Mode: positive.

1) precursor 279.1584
106.9903 5
149.0233 100 C8H5O3+
184.0653 4
184.0759 4
197.8685 4
197.9690 4
206.2206 4
208.0914 4
217.8057 5
236.2378 6
237.2415 11
Interpretation: Likely formula C16H22O4 ([M+H]+, ion C16H23O4+). Likely class: Benzene and substituted derivatives. Confidence 0.90. tR 9.1 min.
Structure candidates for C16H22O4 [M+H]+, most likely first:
- Diisobutyl phthalate, CC(C)COC(=O)c1ccccc1C(=O)OCC(C)C: 0.29
- Octyl hydrogen phthalate, CCCCCCCCOC(=O)c1ccccc1C(=O)O: 0.06
- Dibutyl phthalate, CCCCOC(=O)c1ccccc1C(=O)OCCCC: 0.06
- something else: 0.59

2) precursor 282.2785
95.0853 8 C7H11+
97.1010 12 C7H13+
100.0756 6 C5H10NO+
109.1012 7 C8H13+
111.0805 5 C7H11O+
111.1168 9 C8H15+
114.0913 10 C6H12NO+
121.1012 7 C9H13+
123.1170 5 C9H15+
125.0962 5 C8H13O+
128.1071 9 C7H14NO+
135.1170 11 C10H15+
139.1119 5 C9H15O+
142.1228 6 C8H16NO+
149.1326 11 C11H17+
153.1275 4 C10H17O+
156.1384 5 C9H18NO+
163.1483 7
170.1541 5 C10H20NO+
177.1640 5
184.1697 4 C11H22NO+ loss of C7H14
191.1797 4
198.1855 4 C12H24NO+ loss of C6H12
212.2012 4 C13H26NO+ loss of C5H10
226.2169 4 C14H28NO+ loss of C4H8
247.2424 35 C18H31+ loss of H2O + NH3
265.2528 32 C18H33O+ loss of NH3
282.2794 100 C18H36NO+ (precursor)
Interpretation: [M+H]+ of FA 18:1 amide, C18H35NO; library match, given at the level the spectrum supports. Double-bond position and branching are not determined. Belongs to fatty acid amide. tR 9.3 min.

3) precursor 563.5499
95.0849 7 C7H11+
97.1001 11 C7H13+
107.0172 4
107.0476 4
109.1007 8 C8H13+
111.1164 7 C8H15+
114.0911 10 C6H12NO+
121.1009 6 C9H13+
125.0963 7 C8H13O+
128.1073 5 C7H14NO+
135.1173 8 C10H15+
149.1319 7 C11H17+
163.0314 4
163.1474 8 C12H19+
184.1693 5 C11H22NO+
212.2008 6 C13H26NO+
247.2427 25 C18H31+
250.9507 4
265.2517 29 C18H33O+
282.2788 100 C18H36NO+
310.1186 4
310.1451 4
331.3444 5
384.1165 5
412.4984 5
421.8461 5
513.8750 5
Interpretation: The ion is C36H71N2O2+. Likely class: Fatty Acyls. Confidence 1.00. tR 9.4 min.

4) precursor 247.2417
93.0698 3 C7H9+
95.0854 5 C7H11+
97.1010 1 C7H13+
107.0856 5 C8H11+
109.1012 4 C8H13+
111.1168 1
121.1013 12 C9H13+
123.1170 3 C9H15+
135.1171 20 C10H15+
136.1204 1
137.1327 2 C10H17+
149.1327 17 C11H17+ loss of C7H14
150.1360 1
151.1484 2 C11H19+ loss of C7H12
163.1484 10 C12H19+ loss of C6H12
164.1518 1
165.1640 3 C12H21+ loss of C6H10
177.1642 7 C13H21+ loss of C5H10
179.1798 1 C13H23+ loss of C5H8
191.1799 6 C14H23+ loss of C4H8
205.1956 3 C15H25+ loss of C3H6
219.2114 1
247.2423 100 C18H31+ (precursor)
Interpretation: The ion is C18H31+. May be an in-source fragment. Confidence 1.00. tR 9.4 min.

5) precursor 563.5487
95.0851 6 C7H11+
97.1007 12 C7H13+
100.0755 6 C5H10NO+
109.1008 7 C8H13+
111.0802 4 C7H11O+
111.1167 7 C8H15+
114.0910 8 C6H12NO+
121.1011 6 C9H13+
125.0959 3
128.1066 7 C7H14NO+
135.1170 10 C10H15+
137.1323 2
139.1121 3
142.1225 5 C8H16NO+
149.1322 9 C11H17+
151.1479 3
153.1281 3
156.1381 4 C9H18NO+
163.1480 7 C12H19+
177.1635 4
184.1678 3
191.1790 3
198.1854 3
212.2003 3
226.2171 3
247.2417 31 C18H31+
265.2522 32 C18H33O+
282.2790 100 C18H36NO+
Interpretation: The ion is C36H71N2O2+. Likely class: Fatty Acyls. Confidence 1.00. tR 9.5 min.

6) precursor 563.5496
95.0852 8 C7H11+
97.0646 3
97.1009 12 C7H13+
100.0753 5 C5H10NO+
107.0854 3
109.1011 7 C8H13+
111.0802 4
111.1168 10 C8H15+
114.0911 7 C6H12NO+
121.1009 7 C9H13+
123.1169 5 C9H15+
125.0961 5 C8H13O+
125.1320 4
128.1070 7 C7H14NO+
135.1168 10 C10H15+
137.1329 3
139.1112 4 C9H15O+
142.1226 5 C8H16NO+
149.1326 8 C11H17+
153.1275 3
156.1385 3
163.1478 6 C12H19+
177.1639 4 C13H21+
191.1797 4 C14H23+
247.2420 36 C18H31+
265.2522 32 C18H33O+
282.2791 100 C18H36NO+
334.2345 4
Interpretation: The ion is C36H71N2O2+. Likely class: Fatty Acyls. Confidence 1.00. tR 9.7 min.

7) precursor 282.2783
95.0853 7 C7H11+
97.0646 3 C6H9O+
97.1010 12 C7H13+
100.0755 5 C5H10NO+
109.1011 7 C8H13+
111.0804 4 C7H11O+
111.1167 9 C8H15+
114.0912 9 C6H12NO+
121.1011 7 C9H13+
123.1169 4 C9H15+
125.0961 5 C8H13O+
128.1071 8 C7H14NO+
135.1170 10 C10H15+
139.1118 4 C9H15O+
142.1227 6 C8H16NO+
149.1325 9 C11H17+
153.1275 3 C10H17O+
156.1383 5 C9H18NO+
163.1482 6
170.1541 4 C10H20NO+
177.1640 5
184.1697 4 C11H22NO+ loss of C7H14
191.1796 4
198.1854 4 C12H24NO+ loss of C6H12
212.2012 3 C13H26NO+ loss of C5H10
247.2422 35 C18H31+ loss of H2O + NH3
265.2526 30 C18H33O+ loss of NH3
282.2793 100 C18H36NO+ (precursor)
Interpretation: C18H35NO, seen as [M+H]+: FA 18:1 amide. tR 9.8 min.

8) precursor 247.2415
93.0696 3 C7H9+
95.0853 5 C7H11+
97.1009 1 C7H13+
107.0854 5 C8H11+
109.1011 4 C8H13+
121.1011 12 C9H13+
123.1168 2 C9H15+
124.0870 1
135.1169 19 C10H15+
137.1326 2 C10H17+
149.1325 14 C11H17+ loss of C7H14
151.1481 2 C11H19+ loss of C7H12
163.1482 9 C12H19+ loss of C6H12
165.1638 3 C12H21+ loss of C6H10
177.1639 6 C13H21+ loss of C5H10
179.1796 1 C13H23+ loss of C5H8
191.1795 5 C14H23+ loss of C4H8
205.1952 2 C15H25+ loss of C3H6
219.2110 1
247.2421 100 C18H31+ (precursor)
Interpretation: The ion is C18H31+. May be an in-source fragment. Confidence 1.00. tR 9.8 min.

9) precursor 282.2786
95.0853 8 C7H11+
97.0647 3 C6H9O+
97.1010 13 C7H13+
100.0756 5 C5H10NO+
109.1012 7 C8H13+
111.0804 5 C7H11O+
111.1168 9 C8H15+
114.0913 11 C6H12NO+
121.1012 7 C9H13+
123.1169 4 C9H15+
125.0962 5 C8H13O+
128.1071 9 C7H14NO+
135.1170 11 C10H15+
139.1119 5 C9H15O+
142.1228 7 C8H16NO+
149.1326 10 C11H17+
153.1276 3 C10H17O+
156.1385 5 C9H18NO+
163.1483 7
170.1542 4 C10H20NO+
177.1640 5
184.1697 4 C11H22NO+ loss of C7H14
191.1798 4
198.1854 4 C12H24NO+ loss of C6H12
212.2012 4 C13H26NO+ loss of C5H10
247.2424 36 C18H31+ loss of H2O + NH3
265.2528 32 C18H33O+ loss of NH3
282.2794 100 C18H36NO+ (precursor)
Interpretation: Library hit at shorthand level: FA 18:1 amide | C18H35NO | [M+H]+. tR 10.2 min.

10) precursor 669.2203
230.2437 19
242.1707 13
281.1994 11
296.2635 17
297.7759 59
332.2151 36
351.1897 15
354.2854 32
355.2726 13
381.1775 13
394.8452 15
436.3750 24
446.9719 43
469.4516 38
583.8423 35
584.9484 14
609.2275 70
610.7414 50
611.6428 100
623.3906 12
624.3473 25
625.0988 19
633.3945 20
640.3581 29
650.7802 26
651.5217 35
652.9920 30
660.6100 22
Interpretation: No confident match or formula. tR 10.2 min.

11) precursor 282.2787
95.0853 8 C7H11+
97.0646 4 C6H9O+
97.1010 13 C7H13+
100.0756 6 C5H10NO+
109.1012 7 C8H13+
111.0805 4 C7H11O+
111.1168 10 C8H15+
114.0913 10 C6H12NO+
121.1012 7 C9H13+
123.1169 4 C9H15+
125.0962 5 C8H13O+
128.1072 8 C7H14NO+
135.1170 11 C10H15+
139.1119 5 C9H15O+
142.1228 6 C8H16NO+
149.1326 10 C11H17+
153.1275 4 C10H17O+
156.1384 5 C9H18NO+
163.1483 7
170.1542 4 C10H20NO+
177.1641 5
184.1698 4 C11H22NO+ loss of C7H14
191.1797 4
198.1854 4 C12H24NO+ loss of C6H12
212.2012 3 C13H26NO+ loss of C5H10
247.2424 35 C18H31+ loss of H2O + NH3
265.2528 32 C18H33O+ loss of NH3
282.2794 100 C18H36NO+ (precursor)
Interpretation: FA 18:1 amide, C18H35NO, [M+H]+ (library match). Double-bond position and branching are not determined. (fatty acid amide). tR 10.6 min.

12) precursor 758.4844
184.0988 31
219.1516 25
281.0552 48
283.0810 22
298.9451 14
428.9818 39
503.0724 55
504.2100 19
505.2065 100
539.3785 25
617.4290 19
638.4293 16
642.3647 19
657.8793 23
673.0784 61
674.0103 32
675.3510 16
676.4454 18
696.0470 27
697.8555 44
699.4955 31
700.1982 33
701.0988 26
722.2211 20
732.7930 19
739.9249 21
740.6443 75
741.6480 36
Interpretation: No confident match or formula. tR 10.7 min.

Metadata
Organism or sample type: Homo sapiens
Study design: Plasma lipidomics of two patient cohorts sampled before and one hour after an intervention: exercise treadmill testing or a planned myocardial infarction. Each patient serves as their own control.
This injection: method: LC-MS positive mode, Orbitrap Velos, CSH column; extract: modified Folch chloroform/methanol; material: plasma
Data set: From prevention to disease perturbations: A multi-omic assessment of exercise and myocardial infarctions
